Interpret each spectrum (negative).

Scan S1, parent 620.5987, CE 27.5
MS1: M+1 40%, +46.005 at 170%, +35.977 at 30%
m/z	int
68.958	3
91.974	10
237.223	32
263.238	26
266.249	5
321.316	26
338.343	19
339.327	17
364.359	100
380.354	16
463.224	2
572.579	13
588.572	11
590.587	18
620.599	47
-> Tentative: Cer 40:1;O2 (C40H79NO3, [M-H]-). Only the total of carbons and double bonds is known. Class: ceramide. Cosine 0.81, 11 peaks. Observed at 16.7 min.
Peak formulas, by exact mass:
- 237.223 C16H29O-
- 263.238 C18H31O-
- 266.249 C17H32NO-
- 321.316 C22H41O-
- 338.343 C22H44NO-
- 339.327 C22H43O2-
- 364.359 C24H46NO-
- 380.354 C24H46NO2-
- 572.579 C39H74NO- loss of CH4O2
- 588.572 C39H74NO2- loss of CH4O
- 590.587 C39H76NO2- loss of CH2O
- 620.599 C40H78NO3- precursor

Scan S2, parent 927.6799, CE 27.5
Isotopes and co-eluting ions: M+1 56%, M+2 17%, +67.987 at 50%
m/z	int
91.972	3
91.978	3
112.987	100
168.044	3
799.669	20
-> Composition C49H97N2NaO10P-; not identified further. This ion alone may not settle the call. Confidence 0.97. Observed at 16.9 min.

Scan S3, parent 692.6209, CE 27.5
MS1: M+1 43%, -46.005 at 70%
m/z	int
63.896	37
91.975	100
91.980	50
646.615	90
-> Composition C43H82NO5-; not identified further. Confidence 0.92. Observed at 16.9 min.
Peak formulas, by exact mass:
- 646.615 C42H80NO3- loss of CH2O2

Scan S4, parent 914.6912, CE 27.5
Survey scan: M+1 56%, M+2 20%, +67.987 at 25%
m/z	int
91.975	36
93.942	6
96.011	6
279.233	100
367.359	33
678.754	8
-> Likely formula C50H96NO8P ([M+HCOO]-, ion C51H97NO10P-). Likely class: Glycerophospholipids. Confidence 0.99. Observed at 17.2 min.
Peak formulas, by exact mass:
- 279.233 C18H31O2-
- 367.359 C24H47O2-

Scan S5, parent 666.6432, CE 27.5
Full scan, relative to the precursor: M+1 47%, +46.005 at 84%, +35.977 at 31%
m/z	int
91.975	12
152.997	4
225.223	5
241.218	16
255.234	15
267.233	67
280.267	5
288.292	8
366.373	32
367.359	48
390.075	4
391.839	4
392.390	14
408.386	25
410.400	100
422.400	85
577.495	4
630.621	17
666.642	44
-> Likely formula C42H85NO4 ([M-H]-, ion C42H84NO4-). Likely class: Sphingolipids. Confidence 0.98. Observed at 17.3 min.
Peak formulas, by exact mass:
- 225.223 C15H29O-
- 241.218 C15H29O2-
- 255.234 C16H31O2-
- 267.233 C17H31O2-
- 280.267 C18H34NO-
- 288.292 C17H38NO2-
- 366.373 C24H48NO-
- 367.359 C24H47O2-
- 392.390 C26H50NO-
- 408.386 C26H50NO2-
- 410.400 C26H52NO2-
- 422.400 C27H52NO2-
- 630.621 C42H80NO2- loss of 2 H2O
- 666.642 C42H84NO4- precursor

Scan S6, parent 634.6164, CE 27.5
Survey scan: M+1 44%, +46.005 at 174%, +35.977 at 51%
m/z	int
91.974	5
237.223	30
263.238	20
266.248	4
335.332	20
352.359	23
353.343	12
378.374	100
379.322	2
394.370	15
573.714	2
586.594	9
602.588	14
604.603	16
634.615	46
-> Composition C41H80NO3-; not identified further. Likely class: Sphingolipids. Confidence 1.00. Observed at 17.3 min.
Peak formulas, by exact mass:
- 237.223 C16H29O-
- 263.238 C18H31O-
- 266.248 C17H32NO-
- 335.332 C23H43O-
- 352.359 C23H46NO-
- 353.343 C23H45O2-
- 378.374 C25H48NO-
- 394.370 C25H48NO2-
- 586.594 C40H76NO- loss of CH4O2
- 602.588 C40H76NO2- loss of CH4O
- 604.603 C40H78NO2- loss of CH2O
- 634.615 C41H80NO3- precursor

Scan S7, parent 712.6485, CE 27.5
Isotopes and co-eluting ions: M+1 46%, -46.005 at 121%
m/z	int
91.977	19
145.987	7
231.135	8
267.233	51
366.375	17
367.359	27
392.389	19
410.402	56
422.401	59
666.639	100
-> Composition C43H86NO6-; not identified further. This ion alone may not settle the call. Confidence 0.92. Observed at 17.4 min.
Peak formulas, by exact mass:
- 267.233 C17H31O2-
- 366.375 C24H48NO-
- 367.359 C24H47O2-
- 392.389 C26H50NO-
- 410.402 C26H52NO2-
- 422.401 C27H52NO2-
- 666.639 C42H84NO4- loss of CH2O2

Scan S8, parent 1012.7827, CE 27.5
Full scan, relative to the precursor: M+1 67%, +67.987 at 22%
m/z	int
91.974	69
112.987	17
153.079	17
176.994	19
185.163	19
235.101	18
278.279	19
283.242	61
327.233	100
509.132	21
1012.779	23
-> Not annotated. Observed at 18.2 min.

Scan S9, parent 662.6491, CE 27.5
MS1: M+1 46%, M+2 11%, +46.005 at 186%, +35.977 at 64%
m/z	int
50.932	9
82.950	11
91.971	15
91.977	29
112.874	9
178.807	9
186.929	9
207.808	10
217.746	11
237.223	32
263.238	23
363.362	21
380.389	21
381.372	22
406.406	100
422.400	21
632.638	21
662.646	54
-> Likely formula C43H85NO3 ([M-H]-, ion C43H84NO3-). Confidence 0.96. Observed at 18.5 min.
Peak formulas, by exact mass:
- 237.223 C16H29O-
- 263.238 C18H31O-
- 363.362 C25H47O-
- 380.389 C25H50NO-
- 381.372 C25H49O2-
- 406.406 C27H52NO-
- 422.400 C27H52NO2-
- 632.638 C42H82NO2- loss of CH2O
- 662.646 C43H84NO3- precursor

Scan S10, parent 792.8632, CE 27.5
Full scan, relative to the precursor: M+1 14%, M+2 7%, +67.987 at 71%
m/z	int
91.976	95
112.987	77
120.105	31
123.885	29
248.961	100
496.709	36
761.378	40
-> Unassigned. Observed at 19.1 min.

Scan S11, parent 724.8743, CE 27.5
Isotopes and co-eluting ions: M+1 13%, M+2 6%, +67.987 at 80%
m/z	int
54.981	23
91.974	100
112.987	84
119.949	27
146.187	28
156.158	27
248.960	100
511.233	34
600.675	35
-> Not annotated. Observed at 22.1 min.

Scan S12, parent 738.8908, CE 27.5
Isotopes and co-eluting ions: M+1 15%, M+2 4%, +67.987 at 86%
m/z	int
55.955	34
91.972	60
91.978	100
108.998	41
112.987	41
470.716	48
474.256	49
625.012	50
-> Unknown. Observed at 23.2 min.

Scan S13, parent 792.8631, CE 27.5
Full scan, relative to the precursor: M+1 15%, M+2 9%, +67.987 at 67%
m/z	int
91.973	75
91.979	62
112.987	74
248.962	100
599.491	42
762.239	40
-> No annotation. Observed at 23.2 min.

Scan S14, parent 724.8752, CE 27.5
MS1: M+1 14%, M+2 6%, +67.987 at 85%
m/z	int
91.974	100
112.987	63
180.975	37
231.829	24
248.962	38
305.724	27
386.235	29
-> No confident match or formula. Observed at 24.3 min.

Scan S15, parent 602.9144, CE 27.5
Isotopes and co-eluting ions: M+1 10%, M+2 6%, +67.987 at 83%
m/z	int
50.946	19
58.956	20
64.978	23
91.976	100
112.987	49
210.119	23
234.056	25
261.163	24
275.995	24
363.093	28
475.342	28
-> No annotation. Observed at 24.4 min.

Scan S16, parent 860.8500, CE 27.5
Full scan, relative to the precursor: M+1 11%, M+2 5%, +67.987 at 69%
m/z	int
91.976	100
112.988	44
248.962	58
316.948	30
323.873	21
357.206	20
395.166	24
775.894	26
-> No confident match or formula. Observed at 25.0 min.

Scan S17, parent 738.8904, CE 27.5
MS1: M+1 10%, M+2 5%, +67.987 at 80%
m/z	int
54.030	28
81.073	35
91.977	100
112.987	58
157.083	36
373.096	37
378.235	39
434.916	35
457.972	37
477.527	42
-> Unknown. Observed at 25.2 min.

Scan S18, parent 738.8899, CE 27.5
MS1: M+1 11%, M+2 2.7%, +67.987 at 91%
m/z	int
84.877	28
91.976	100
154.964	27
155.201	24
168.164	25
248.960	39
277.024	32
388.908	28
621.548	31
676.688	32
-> No confident match or formula. Observed at 28.7 min.

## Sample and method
Organism: Mus musculus
Instrument: Thermo Q Exactive Orbitrap
Material: blood plasma
Treatment: dimethyl fumarate
Medium: control diet
Sample metadata: sample source: Plasma; diet: ctrl; chromatography: Reversed phase; Thermo Acclaim C30 (150 x 2.1mm,3um)
Project: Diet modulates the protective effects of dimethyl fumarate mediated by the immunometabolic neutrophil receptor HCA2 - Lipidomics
